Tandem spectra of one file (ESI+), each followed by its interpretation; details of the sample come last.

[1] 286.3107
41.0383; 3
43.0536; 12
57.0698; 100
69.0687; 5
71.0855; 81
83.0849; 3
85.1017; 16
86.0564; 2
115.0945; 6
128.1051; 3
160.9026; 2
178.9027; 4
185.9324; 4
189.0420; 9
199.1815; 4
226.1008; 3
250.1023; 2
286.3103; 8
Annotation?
The ion is C18H40NO+. Estimated probability 1.00. RT = 3.4 min.
Peak assignments: 286.3103: precursor; 85.1017: C6H13+; 71.0855: C5H11+; 69.0687: C5H9+; 57.0698: C4H9+; 43.0536: C3H7+

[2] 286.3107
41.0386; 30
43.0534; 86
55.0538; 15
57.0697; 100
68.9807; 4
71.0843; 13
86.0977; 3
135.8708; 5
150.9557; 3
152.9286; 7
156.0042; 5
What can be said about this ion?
The ion is C18H40NO+. Estimated probability 0.93. RT = 3.4 min.
Peak assignments: 71.0843: C5H11+; 57.0697: C4H9+; 55.0538: C4H7+; 43.0534: C3H7+; 41.0386: C3H5+

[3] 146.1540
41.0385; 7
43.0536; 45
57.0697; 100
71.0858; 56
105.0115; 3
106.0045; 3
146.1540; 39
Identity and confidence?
The ion is C8H20NO+. Class: Organonitrogen compounds. Estimated probability 1.00. RT = 3.4 min.
Peak assignments: 146.1540: precursor; 71.0858: C5H11+; 57.0697: C4H9+; 43.0536: C3H7+; 41.0385: C3H5+

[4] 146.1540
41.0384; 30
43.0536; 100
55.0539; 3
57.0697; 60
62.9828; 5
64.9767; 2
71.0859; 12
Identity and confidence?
The ion is C8H20NO+. Class: Organonitrogen compounds. Estimated probability 1.00. RT = 3.4 min.
Peak assignments: 71.0859: C5H11+; 57.0697: C4H9+; 43.0536: C3H7+; 41.0384: C3H5+

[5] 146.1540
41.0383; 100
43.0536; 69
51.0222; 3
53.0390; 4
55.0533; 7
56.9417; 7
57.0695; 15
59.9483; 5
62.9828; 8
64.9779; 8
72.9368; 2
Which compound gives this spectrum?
The ion is C8H20NO+. Estimated probability 1.00. RT = 3.4 min.
Peak assignments: 57.0695: C4H9+; 55.0533: C4H7+; 43.0536: C3H7+; 41.0383: C3H5+

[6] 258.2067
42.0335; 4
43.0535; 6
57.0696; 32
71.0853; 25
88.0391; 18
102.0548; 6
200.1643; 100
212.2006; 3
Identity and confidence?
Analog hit: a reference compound | CCCCCCCCNC(COC(C)=O)C(=O)O | [M+H]+ | delta -1.9793 | +CH2 -O. 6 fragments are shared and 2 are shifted. Formula C14H27NO3, [M+H]+. The formula is firmer than the structure. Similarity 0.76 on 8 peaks. RT = 3.4 min.
Peak assignments: 212.2006: C13H26NO+; 200.1643: C11H22NO2+; 102.0548: C4H8NO2+; 88.0391: C3H6NO2+; 71.0853: C5H11+; 57.0696: C4H9+

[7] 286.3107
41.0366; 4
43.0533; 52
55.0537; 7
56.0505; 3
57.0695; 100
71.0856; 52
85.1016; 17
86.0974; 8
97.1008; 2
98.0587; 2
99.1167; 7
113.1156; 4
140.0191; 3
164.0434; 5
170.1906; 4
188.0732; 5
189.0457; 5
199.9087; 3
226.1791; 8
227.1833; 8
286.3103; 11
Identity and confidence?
The ion is C18H40NO+. Estimated probability 0.99. RT = 3.4 min.
Peak assignments: 286.3103: precursor; 99.1167: C7H15+; 86.0974: C5H12N+; 85.1016: C6H13+; 71.0856: C5H11+; 57.0695: C4H9+; 55.0537: C4H7+; 43.0533: C3H7+

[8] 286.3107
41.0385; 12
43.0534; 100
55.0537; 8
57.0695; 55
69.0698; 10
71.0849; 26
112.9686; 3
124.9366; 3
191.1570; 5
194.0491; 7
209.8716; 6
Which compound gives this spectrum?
The ion is C18H40NO+. Estimated probability 0.93. RT = 3.4 min.
Peak assignments: 71.0849: C5H11+; 69.0698: C5H9+; 57.0695: C4H9+; 55.0537: C4H7+; 43.0534: C3H7+; 41.0385: C3H5+

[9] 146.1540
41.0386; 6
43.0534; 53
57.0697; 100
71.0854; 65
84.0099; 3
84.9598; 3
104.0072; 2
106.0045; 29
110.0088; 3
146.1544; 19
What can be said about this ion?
The ion is C8H20NO+. Class: Organonitrogen compounds. Estimated probability 1.00. RT = 3.4 min.
Peak assignments: 146.1544: precursor; 71.0854: C5H11+; 57.0697: C4H9+; 43.0534: C3H7+; 41.0386: C3H5+

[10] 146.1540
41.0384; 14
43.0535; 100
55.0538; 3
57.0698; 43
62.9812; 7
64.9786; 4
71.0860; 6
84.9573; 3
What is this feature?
The ion is C8H20NO+. Class: Organonitrogen compounds. Estimated probability 1.00. RT = 3.4 min.
Peak assignments: 71.0860: C5H11+; 57.0698: C4H9+; 43.0535: C3H7+; 41.0384: C3H5+

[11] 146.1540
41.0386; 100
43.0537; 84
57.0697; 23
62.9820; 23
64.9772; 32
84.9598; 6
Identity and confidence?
The ion is C8H20NO+. Estimated probability 1.00. RT = 3.4 min.
Peak assignments: 57.0697: C4H9+; 43.0537: C3H7+; 41.0386: C3H5+

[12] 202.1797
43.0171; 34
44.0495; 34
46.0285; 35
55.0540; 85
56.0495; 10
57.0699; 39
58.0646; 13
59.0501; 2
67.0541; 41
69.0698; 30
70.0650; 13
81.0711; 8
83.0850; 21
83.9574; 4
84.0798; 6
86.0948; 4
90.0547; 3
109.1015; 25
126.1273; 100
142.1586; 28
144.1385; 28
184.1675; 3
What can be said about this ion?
Best ion formula, uncertain: C11H24NO2+. Estimated probability 0.83. RT = 3.4 min.
Peak assignments: 144.1385: C8H18NO+; 142.1586: C9H20N+; 126.1273: C8H16N+; 109.1015: C8H13+; 84.0798: C5H10N+; 83.0850: C6H11+; 70.0650: C4H8N+; 69.0698: C5H9+; 67.0541: C5H7+; 58.0646: C3H8N+; 57.0699: C4H9+; 56.0495: C3H6N+; 55.0540: C4H7+; 46.0285: CH4NO+; 44.0495: C2H6N+; 43.0171: C2H3O+

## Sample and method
Source: Phaeobacter piscinae
MS platform: 6540 Q-TOF LC/MS
Study design: Phaeobacter piscinae S26 wild type was compared with a TDA-deficient tdaB deletion mutant grown stagnant in IOCG medium. Metabolomes were sampled at 17 h (exponential) and 72 h (stationary) to see how loss of TDA changes the secondary metabolome.
Genotype: tdaB deletion mutant
Genome: PRJNA266107
Time: 72 h
Strain: S26
Title: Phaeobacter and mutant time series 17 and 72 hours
